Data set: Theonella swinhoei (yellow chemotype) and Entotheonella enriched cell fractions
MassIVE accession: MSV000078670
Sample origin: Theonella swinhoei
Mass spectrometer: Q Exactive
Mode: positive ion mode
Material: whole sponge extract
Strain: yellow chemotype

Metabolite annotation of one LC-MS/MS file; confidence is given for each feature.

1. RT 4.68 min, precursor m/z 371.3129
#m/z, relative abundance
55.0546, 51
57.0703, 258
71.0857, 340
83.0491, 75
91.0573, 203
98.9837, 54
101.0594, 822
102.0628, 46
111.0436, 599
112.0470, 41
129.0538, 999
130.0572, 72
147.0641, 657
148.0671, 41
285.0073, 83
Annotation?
Neutral formula C22H42O4 ([M+H]+); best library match Di(2-ethylhexyl) adipate, SMILES CCCCC(CC)COC(=O)CCCCC(=O)OCC(CC)CCCC. Class: Lipids and lipid-like molecules / Fatty Acyls.
Annotated peaks: m/z 55.0546 C4H7+; m/z 57.0703 C4H9+; m/z 71.0857 C5H11+; m/z 83.0491 C5H7O+; m/z 101.0594 C5H9O2+; m/z 111.0436 C6H7O2+; m/z 129.0538 C6H9O3+; m/z 147.0641 C6H11O4+

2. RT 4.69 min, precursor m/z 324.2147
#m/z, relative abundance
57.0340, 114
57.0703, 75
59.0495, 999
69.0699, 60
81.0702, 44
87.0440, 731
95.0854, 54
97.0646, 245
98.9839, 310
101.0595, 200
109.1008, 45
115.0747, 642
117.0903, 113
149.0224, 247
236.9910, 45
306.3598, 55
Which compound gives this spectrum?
The ion is C18H30NO4+.
Annotated peaks: m/z 57.0340 C3H5O+; m/z 57.0703 C4H9+; m/z 59.0495 C3H7O+; m/z 69.0699 C5H9+; m/z 81.0702 C6H9+; m/z 87.0440 C4H7O2+; m/z 95.0854 C7H11+; m/z 97.0646 C6H9O+; m/z 101.0595 C5H9O2+; m/z 109.1008 C8H13+; m/z 115.0747 C6H11O2+; m/z 117.0903 C6H13O2+; m/z 149.0224 C8H5O3+

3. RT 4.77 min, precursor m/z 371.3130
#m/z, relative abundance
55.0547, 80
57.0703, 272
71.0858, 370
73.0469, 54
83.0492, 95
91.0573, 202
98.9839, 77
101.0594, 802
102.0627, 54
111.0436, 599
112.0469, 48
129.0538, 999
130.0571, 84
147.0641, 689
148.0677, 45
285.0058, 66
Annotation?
[M+H]+ of Di(2-ethylhexyl) adipate (C22H42O4); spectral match. CCCCC(CC)COC(=O)CCCCC(=O)OCC(CC)CCCC. Class: Lipids and lipid-like molecules > Fatty Acyls.
Annotated peaks: m/z 55.0547 C4H7+; m/z 57.0703 C4H9+; m/z 71.0858 C5H11+; m/z 83.0492 C5H7O+; m/z 101.0594 C5H9O2+; m/z 111.0436 C6H7O2+; m/z 129.0538 C6H9O3+; m/z 147.0641 C6H11O4+

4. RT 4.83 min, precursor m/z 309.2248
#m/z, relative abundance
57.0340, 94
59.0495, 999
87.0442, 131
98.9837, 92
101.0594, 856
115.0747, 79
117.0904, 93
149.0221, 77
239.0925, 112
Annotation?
C15H33O6+; most likely C15H32O6 as [M+H]+. No structure assigned. Class: Organooxygen compounds.
Annotated peaks: m/z 57.0340 C3H5O+; m/z 59.0495 C3H7O+; m/z 87.0442 C4H7O2+; m/z 101.0594 C5H9O2+; m/z 115.0747 C6H11O2+; m/z 117.0904 C6H13O2+
Candidates for C15H32O6 [M+H]+, with the chance of each: PPG (5), CC(O)COC(C)COC(C)COC(C)COC(C)CO: 8%; CC(O)COC(C)COCC(C)OCC(C)OCC(C)O: 4%; not listed: 88%

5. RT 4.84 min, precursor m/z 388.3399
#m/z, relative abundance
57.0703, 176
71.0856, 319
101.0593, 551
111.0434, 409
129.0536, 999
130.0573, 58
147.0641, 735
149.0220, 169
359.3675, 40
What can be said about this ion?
The ion is C22H46NO4+. Class: Fatty Acyls.
Annotated peaks: m/z 57.0703 C4H9+; m/z 71.0856 C5H11+; m/z 101.0593 C5H9O2+; m/z 111.0434 C6H7O2+; m/z 129.0536 C6H9O3+; m/z 147.0641 C6H11O4+

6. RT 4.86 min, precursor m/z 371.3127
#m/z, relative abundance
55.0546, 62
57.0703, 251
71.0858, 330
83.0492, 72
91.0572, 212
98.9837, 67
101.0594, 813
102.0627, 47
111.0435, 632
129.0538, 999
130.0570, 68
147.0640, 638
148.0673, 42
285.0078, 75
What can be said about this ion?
Level 2: Di(2-ethylhexyl) adipate | C22H42O4 | [M+H]+ | CCCCC(CC)COC(=O)CCCCC(=O)OCC(CC)CCCC. Belongs to Lipids and lipid-like molecules > Fatty Acyls.
Annotated peaks: m/z 55.0546 C4H7+; m/z 57.0703 C4H9+; m/z 71.0858 C5H11+; m/z 83.0492 C5H7O+; m/z 101.0594 C5H9O2+; m/z 111.0435 C6H7O2+; m/z 129.0538 C6H9O3+; m/z 147.0640 C6H11O4+

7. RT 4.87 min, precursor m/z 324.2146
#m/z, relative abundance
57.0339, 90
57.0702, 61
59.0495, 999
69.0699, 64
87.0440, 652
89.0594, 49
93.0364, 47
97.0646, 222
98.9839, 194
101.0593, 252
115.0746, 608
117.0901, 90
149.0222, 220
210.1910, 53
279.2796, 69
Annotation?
The ion is C18H30NO4+.
Annotated peaks: m/z 57.0339 C3H5O+; m/z 57.0702 C4H9+; m/z 59.0495 C3H7O+; m/z 69.0699 C5H9+; m/z 87.0440 C4H7O2+; m/z 97.0646 C6H9O+; m/z 101.0593 C5H9O2+; m/z 115.0746 C6H11O2+; m/z 117.0901 C6H13O2+; m/z 149.0222 C8H5O3+

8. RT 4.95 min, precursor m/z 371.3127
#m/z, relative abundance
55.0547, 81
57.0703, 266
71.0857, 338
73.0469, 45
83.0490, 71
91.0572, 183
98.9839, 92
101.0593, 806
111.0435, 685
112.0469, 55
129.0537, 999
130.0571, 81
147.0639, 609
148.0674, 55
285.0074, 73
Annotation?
[M+H]+ of Di(2-ethylhexyl) adipate (C22H42O4); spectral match. CCCCC(CC)COC(=O)CCCCC(=O)OCC(CC)CCCC. (Lipids and lipid-like molecules / Fatty Acyls).
Annotated peaks: m/z 55.0547 C4H7+; m/z 57.0703 C4H9+; m/z 71.0857 C5H11+; m/z 83.0490 C5H7O+; m/z 101.0593 C5H9O2+; m/z 111.0435 C6H7O2+; m/z 129.0537 C6H9O3+; m/z 147.0639 C6H11O4+

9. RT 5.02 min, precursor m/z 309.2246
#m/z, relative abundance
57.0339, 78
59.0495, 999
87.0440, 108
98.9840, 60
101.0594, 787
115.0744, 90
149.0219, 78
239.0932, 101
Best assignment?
C15H33O6+; most likely C15H32O6 as [M+H]+. No structure assigned. Class: Organooxygen compounds.
Annotated peaks: m/z 57.0339 C3H5O+; m/z 59.0495 C3H7O+; m/z 87.0440 C4H7O2+; m/z 101.0594 C5H9O2+; m/z 115.0744 C6H11O2+
Candidates for C15H32O6 [M+H]+, with the chance of each: PPG (5), CC(O)COC(C)COC(C)COC(C)COC(C)CO: 8%; CC(O)COC(C)COCC(C)OCC(C)OCC(C)O: 4%; not listed: 88%

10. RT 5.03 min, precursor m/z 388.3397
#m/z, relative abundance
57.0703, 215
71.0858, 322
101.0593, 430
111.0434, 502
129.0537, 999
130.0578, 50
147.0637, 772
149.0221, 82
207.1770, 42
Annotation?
Best structure, with high confidence: Di(2-ethylhexyl) adipate, CCCCC(CC)COC(=O)CCCCC(=O)OCC(CC)CCCC (C22H42O4, [M+NH4]+). Class: Fatty Acyls.
Annotated peaks: m/z 57.0703 C4H9+; m/z 71.0858 C5H11+; m/z 101.0593 C5H9O2+; m/z 111.0434 C6H7O2+; m/z 129.0537 C6H9O3+; m/z 147.0637 C6H11O4+
Candidates for C22H42O4 [M+NH4]+, with the chance of each: Di(2-ethylhexyl) adipate, CCCCC(CC)COC(=O)CCCCC(=O)OCC(CC)CCCC: 92%; not listed: 8%

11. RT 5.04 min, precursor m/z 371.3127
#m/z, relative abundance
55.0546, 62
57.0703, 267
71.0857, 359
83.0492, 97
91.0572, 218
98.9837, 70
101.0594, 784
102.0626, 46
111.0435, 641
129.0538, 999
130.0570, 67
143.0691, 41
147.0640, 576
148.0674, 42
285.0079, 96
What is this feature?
[M+H]+ of Di(2-ethylhexyl) adipate (C22H42O4); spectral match. CCCCC(CC)COC(=O)CCCCC(=O)OCC(CC)CCCC. Class: Lipids and lipid-like molecules > Fatty Acyls.
Annotated peaks: m/z 55.0546 C4H7+; m/z 57.0703 C4H9+; m/z 71.0857 C5H11+; m/z 83.0492 C5H7O+; m/z 101.0594 C5H9O2+; m/z 111.0435 C6H7O2+; m/z 129.0538 C6H9O3+; m/z 147.0640 C6H11O4+

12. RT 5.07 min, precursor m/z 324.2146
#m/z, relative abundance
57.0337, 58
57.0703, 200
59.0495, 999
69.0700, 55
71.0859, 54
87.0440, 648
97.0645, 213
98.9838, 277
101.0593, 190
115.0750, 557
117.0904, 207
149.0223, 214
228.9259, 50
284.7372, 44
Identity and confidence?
The ion is C18H30NO4+.
Annotated peaks: m/z 57.0337 C3H5O+; m/z 57.0703 C4H9+; m/z 59.0495 C3H7O+; m/z 69.0700 C5H9+; m/z 71.0859 C5H11+; m/z 87.0440 C4H7O2+; m/z 97.0645 C6H9O+; m/z 101.0593 C5H9O2+; m/z 115.0750 C6H11O2+; m/z 117.0904 C6H13O2+; m/z 149.0223 C8H5O3+

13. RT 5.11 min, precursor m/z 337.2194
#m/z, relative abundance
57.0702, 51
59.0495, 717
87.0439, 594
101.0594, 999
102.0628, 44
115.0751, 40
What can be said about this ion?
Best ion formula, uncertain: C16H33O7+. This ion alone may not settle the call.
Annotated peaks: m/z 57.0702 C4H9+; m/z 59.0495 C3H7O+; m/z 87.0439 C4H7O2+; m/z 101.0594 C5H9O2+; m/z 115.0751 C6H11O2+

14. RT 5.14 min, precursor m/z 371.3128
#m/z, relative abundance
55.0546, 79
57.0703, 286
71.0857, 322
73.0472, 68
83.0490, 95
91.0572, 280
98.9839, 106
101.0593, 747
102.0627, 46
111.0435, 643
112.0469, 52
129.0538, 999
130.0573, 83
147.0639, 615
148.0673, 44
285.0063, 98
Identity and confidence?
C22H42O4, seen as [M+H]+. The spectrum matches Di(2-ethylhexyl) adipate, CCCCC(CC)COC(=O)CCCCC(=O)OCC(CC)CCCC (MSI level 2). Class: Fatty Acyls.
Annotated peaks: m/z 55.0546 C4H7+; m/z 57.0703 C4H9+; m/z 71.0857 C5H11+; m/z 83.0490 C5H7O+; m/z 101.0593 C5H9O2+; m/z 111.0435 C6H7O2+; m/z 129.0538 C6H9O3+; m/z 147.0639 C6H11O4+

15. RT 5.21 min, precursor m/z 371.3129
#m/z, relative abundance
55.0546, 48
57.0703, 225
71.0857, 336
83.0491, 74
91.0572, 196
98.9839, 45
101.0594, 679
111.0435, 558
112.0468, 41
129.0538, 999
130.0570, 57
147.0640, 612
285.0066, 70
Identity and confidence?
[M+H]+ of Di(2-ethylhexyl) adipate (C22H42O4); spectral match. CCCCC(CC)COC(=O)CCCCC(=O)OCC(CC)CCCC. Belongs to Lipids and lipid-like molecules > Fatty Acyls.
Annotated peaks: m/z 55.0546 C4H7+; m/z 57.0703 C4H9+; m/z 71.0857 C5H11+; m/z 83.0491 C5H7O+; m/z 101.0594 C5H9O2+; m/z 111.0435 C6H7O2+; m/z 129.0538 C6H9O3+; m/z 147.0640 C6H11O4+

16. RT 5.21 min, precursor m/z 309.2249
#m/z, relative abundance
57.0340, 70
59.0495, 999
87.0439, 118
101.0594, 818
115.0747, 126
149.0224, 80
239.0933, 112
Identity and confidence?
C15H33O6+; most likely C15H32O6 as [M+H]+. No structure assigned. Class: Organooxygen compounds.
Annotated peaks: m/z 57.0340 C3H5O+; m/z 59.0495 C3H7O+; m/z 87.0439 C4H7O2+; m/z 101.0594 C5H9O2+; m/z 115.0747 C6H11O2+
Candidates for C15H32O6 [M+H]+, with the chance of each: PPG (5), CC(O)COC(C)COC(C)COC(C)COC(C)CO: 8%; CC(O)COC(C)COCC(C)OCC(C)OCC(C)O: 4%; not listed: 88%

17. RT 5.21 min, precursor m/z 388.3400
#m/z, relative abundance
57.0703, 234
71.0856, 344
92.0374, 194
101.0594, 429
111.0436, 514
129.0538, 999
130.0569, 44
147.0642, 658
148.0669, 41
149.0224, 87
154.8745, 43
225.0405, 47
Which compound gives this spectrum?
Best structure, with high confidence: Di(2-ethylhexyl) adipate, CCCCC(CC)COC(=O)CCCCC(=O)OCC(CC)CCCC (C22H42O4, [M+NH4]+). Class: Fatty Acyls.
Annotated peaks: m/z 57.0703 C4H9+; m/z 71.0856 C5H11+; m/z 101.0594 C5H9O2+; m/z 111.0436 C6H7O2+; m/z 129.0538 C6H9O3+; m/z 147.0642 C6H11O4+
Candidates for C22H42O4 [M+NH4]+, with the chance of each: Di(2-ethylhexyl) adipate, CCCCC(CC)COC(=O)CCCCC(=O)OCC(CC)CCCC: 91%; not listed: 9%

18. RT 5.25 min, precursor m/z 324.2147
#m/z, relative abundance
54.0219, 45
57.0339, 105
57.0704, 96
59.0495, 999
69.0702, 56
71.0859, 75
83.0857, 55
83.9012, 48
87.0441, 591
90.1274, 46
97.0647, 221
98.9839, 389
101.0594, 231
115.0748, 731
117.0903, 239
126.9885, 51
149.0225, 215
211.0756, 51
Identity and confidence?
The ion is C18H30NO4+.
Annotated peaks: m/z 57.0339 C3H5O+; m/z 57.0704 C4H9+; m/z 59.0495 C3H7O+; m/z 69.0702 C5H9+; m/z 71.0859 C5H11+; m/z 83.0857 C6H11+; m/z 87.0441 C4H7O2+; m/z 97.0647 C6H9O+; m/z 101.0594 C5H9O2+; m/z 115.0748 C6H11O2+; m/z 117.0903 C6H13O2+; m/z 149.0225 C8H5O3+

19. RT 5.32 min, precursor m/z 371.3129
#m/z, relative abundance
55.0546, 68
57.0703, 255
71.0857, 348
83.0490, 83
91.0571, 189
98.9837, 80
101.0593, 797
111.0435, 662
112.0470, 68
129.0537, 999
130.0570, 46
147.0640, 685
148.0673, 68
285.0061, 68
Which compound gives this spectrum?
[M+H]+, C22H42O4, CCCCC(CC)COC(=O)CCCCC(=O)OCC(CC)CCCC, Di(2-ethylhexyl) adipate [level 2]. Compound class: Lipids and lipid-like molecules / Fatty Acyls.
Annotated peaks: m/z 55.0546 C4H7+; m/z 57.0703 C4H9+; m/z 71.0857 C5H11+; m/z 83.0490 C5H7O+; m/z 101.0593 C5H9O2+; m/z 111.0435 C6H7O2+; m/z 129.0537 C6H9O3+; m/z 147.0640 C6H11O4+

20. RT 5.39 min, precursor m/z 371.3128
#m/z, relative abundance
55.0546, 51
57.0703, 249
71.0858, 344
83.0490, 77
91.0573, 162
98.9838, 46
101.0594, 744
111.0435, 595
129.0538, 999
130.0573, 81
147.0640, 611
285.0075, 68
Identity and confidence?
C22H42O4, seen as [M+H]+. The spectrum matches Di(2-ethylhexyl) adipate, CCCCC(CC)COC(=O)CCCCC(=O)OCC(CC)CCCC (MSI level 2). Compound class: Fatty Acyls.
Annotated peaks: m/z 55.0546 C4H7+; m/z 57.0703 C4H9+; m/z 71.0858 C5H11+; m/z 83.0490 C5H7O+; m/z 101.0594 C5H9O2+; m/z 111.0435 C6H7O2+; m/z 129.0538 C6H9O3+; m/z 147.0640 C6H11O4+

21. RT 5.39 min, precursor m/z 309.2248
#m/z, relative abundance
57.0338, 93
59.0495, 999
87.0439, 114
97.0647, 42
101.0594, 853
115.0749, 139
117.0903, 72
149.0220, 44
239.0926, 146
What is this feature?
C15H33O6+; most likely C15H32O6 as [M+H]+. No structure assigned. Class: Organooxygen compounds.
Annotated peaks: m/z 57.0338 C3H5O+; m/z 59.0495 C3H7O+; m/z 87.0439 C4H7O2+; m/z 97.0647 C6H9O+; m/z 101.0594 C5H9O2+; m/z 115.0749 C6H11O2+; m/z 117.0903 C6H13O2+
Candidates for C15H32O6 [M+H]+, with the chance of each: PPG (5), CC(O)COC(C)COC(C)COC(C)COC(C)CO: 8%; CC(O)COC(C)COCC(C)OCC(C)OCC(C)O: 4%; not listed: 88%

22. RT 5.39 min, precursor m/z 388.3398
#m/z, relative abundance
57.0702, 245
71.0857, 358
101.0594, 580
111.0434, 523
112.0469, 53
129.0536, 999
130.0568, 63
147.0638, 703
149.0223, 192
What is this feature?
Best structure, with high confidence: Di(2-ethylhexyl) adipate, CCCCC(CC)COC(=O)CCCCC(=O)OCC(CC)CCCC (C22H42O4, [M+NH4]+). Class: Fatty Acyls.
Annotated peaks: m/z 57.0702 C4H9+; m/z 71.0857 C5H11+; m/z 101.0594 C5H9O2+; m/z 111.0434 C6H7O2+; m/z 129.0536 C6H9O3+; m/z 147.0638 C6H11O4+
Candidates for C22H42O4 [M+NH4]+, with the chance of each: Di(2-ethylhexyl) adipate, CCCCC(CC)COC(=O)CCCCC(=O)OCC(CC)CCCC: 91%; not listed: 9%

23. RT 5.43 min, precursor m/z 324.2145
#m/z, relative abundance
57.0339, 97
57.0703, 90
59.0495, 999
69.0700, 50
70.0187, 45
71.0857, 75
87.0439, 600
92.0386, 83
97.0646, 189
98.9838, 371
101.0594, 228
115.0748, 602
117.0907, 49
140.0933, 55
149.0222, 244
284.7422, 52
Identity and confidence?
The ion is C18H30NO4+.
Annotated peaks: m/z 57.0339 C3H5O+; m/z 57.0703 C4H9+; m/z 59.0495 C3H7O+; m/z 69.0700 C5H9+; m/z 71.0857 C5H11+; m/z 87.0439 C4H7O2+; m/z 97.0646 C6H9O+; m/z 101.0594 C5H9O2+; m/z 115.0748 C6H11O2+; m/z 117.0907 C6H13O2+; m/z 149.0222 C8H5O3+

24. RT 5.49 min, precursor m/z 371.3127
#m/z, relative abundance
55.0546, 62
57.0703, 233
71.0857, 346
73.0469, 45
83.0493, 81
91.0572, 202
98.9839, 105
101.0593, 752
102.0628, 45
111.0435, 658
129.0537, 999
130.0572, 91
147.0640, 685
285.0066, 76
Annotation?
Neutral formula C22H42O4 ([M+H]+); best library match Di(2-ethylhexyl) adipate, SMILES CCCCC(CC)COC(=O)CCCCC(=O)OCC(CC)CCCC. Compound class: Lipids and lipid-like molecules > Fatty Acyls.
Annotated peaks: m/z 55.0546 C4H7+; m/z 57.0703 C4H9+; m/z 71.0857 C5H11+; m/z 83.0493 C5H7O+; m/z 101.0593 C5H9O2+; m/z 111.0435 C6H7O2+; m/z 129.0537 C6H9O3+; m/z 147.0640 C6H11O4+

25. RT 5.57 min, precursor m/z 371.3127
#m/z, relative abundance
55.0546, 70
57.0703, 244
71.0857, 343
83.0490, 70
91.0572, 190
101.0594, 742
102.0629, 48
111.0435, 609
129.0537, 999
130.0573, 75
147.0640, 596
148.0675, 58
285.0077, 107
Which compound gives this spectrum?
Di(2-ethylhexyl) adipate, C22H42O4, [M+H]+, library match (level 2). SMILES CCCCC(CC)COC(=O)CCCCC(=O)OCC(CC)CCCC. Class: Fatty Acyls.
Annotated peaks: m/z 55.0546 C4H7+; m/z 57.0703 C4H9+; m/z 71.0857 C5H11+; m/z 83.0490 C5H7O+; m/z 101.0594 C5H9O2+; m/z 111.0435 C6H7O2+; m/z 129.0537 C6H9O3+; m/z 147.0640 C6H11O4+
